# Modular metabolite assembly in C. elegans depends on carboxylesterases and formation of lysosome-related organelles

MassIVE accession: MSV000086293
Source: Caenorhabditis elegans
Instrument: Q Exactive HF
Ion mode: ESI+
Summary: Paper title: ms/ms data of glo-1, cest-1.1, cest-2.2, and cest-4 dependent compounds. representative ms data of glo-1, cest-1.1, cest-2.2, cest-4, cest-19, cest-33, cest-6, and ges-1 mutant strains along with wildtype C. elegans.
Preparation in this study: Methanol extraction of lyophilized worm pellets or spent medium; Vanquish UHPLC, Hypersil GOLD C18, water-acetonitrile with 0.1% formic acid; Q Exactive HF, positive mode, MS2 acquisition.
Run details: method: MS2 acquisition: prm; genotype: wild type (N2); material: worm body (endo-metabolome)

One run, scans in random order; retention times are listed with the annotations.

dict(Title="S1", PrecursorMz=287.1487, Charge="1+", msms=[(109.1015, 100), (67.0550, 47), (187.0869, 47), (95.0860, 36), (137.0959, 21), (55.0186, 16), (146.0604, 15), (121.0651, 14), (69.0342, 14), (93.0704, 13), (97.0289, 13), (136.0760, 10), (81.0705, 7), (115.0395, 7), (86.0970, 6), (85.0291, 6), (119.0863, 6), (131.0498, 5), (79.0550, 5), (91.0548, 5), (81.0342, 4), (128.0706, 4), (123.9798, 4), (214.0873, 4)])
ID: Ion formula C14H23O6+; adduct and structure open. Estimated probability 0.99. RT = 537 s.
Peak formulas, by exact mass: 55.0186 C3H3O+; 67.0550 C5H7+; 69.0342 C4H5O+; 79.0550 C6H7+; 81.0342 C5H5O+; 81.0705 C6H9+; 85.0291 C4H5O2+; 91.0548 C7H7+; 93.0704 C7H9+; 95.0860 C7H11+; 97.0289 C5H5O2+; 109.1015 C8H13+; 115.0395 C5H7O3+; 119.0863 C9H11+; 121.0651 C8H9O+; 131.0498 C9H7O+; 137.0959 C9H13O+

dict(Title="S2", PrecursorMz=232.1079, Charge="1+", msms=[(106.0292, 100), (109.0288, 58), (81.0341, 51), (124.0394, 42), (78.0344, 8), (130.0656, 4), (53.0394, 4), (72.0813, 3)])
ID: Ion formula C12H14N3O2+; adduct and structure open. Estimated probability 0.98. RT = 429 s.
Peak formulas, by exact mass: 78.0344 C5H4N+; 81.0341 C5H5O+; 106.0292 C6H4NO+; 109.0288 C6H5O2+; 124.0394 C6H6NO2+; 130.0656 C9H8N+

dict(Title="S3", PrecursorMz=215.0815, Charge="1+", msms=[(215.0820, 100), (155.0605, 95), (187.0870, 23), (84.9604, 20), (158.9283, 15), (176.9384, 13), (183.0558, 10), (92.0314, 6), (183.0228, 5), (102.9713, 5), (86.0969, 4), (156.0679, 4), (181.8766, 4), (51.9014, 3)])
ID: Ion formula C12H11N2O2+; adduct and structure open. Another ion of the same compound would help confirm this. Estimated probability 0.97. RT = 587 s.
Peak formulas, by exact mass: 155.0605 C10H7N2+ loss of C2H4O2; 183.0558 C11H7N2O+ loss of CH4O; 187.0870 C11H11N2O+ loss of CO; 215.0820 C12H11N2O2+ precursor

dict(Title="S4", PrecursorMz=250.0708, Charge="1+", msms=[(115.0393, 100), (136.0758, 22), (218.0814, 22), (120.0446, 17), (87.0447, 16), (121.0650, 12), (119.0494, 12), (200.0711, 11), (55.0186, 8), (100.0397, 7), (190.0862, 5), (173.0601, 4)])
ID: Best formula C12H11NO5 as [M+H]+; not identified further. RT = 326 s.
Peak formulas, by exact mass: 55.0186 C3H3O+; 87.0447 C4H7O2+; 100.0397 C4H6NO2+; 115.0393 C5H7O3+; 119.0494 C8H7O+; 120.0446 C7H6NO+; 121.0650 C8H9O+; 136.0758 C8H10NO+; 173.0601 C11H9O2+ loss of CH3NO3

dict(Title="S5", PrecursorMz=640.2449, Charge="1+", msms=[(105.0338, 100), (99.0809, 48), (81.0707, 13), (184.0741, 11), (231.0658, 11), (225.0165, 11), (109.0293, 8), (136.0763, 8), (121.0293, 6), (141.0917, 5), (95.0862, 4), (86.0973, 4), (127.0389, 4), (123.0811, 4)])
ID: Formula C26H38O17 ([M+NH4]+), rings plus double bonds: 8. No structure assigned. RT = 468 s.
Peak formulas, by exact mass: 81.0707 C6H9+; 95.0862 C7H11+; 99.0809 C6H11O+; 105.0338 C7H5O+; 109.0293 C6H5O2+; 121.0293 C7H5O2+; 141.0917 C8H13O2+; 231.0658 C13H11O4+
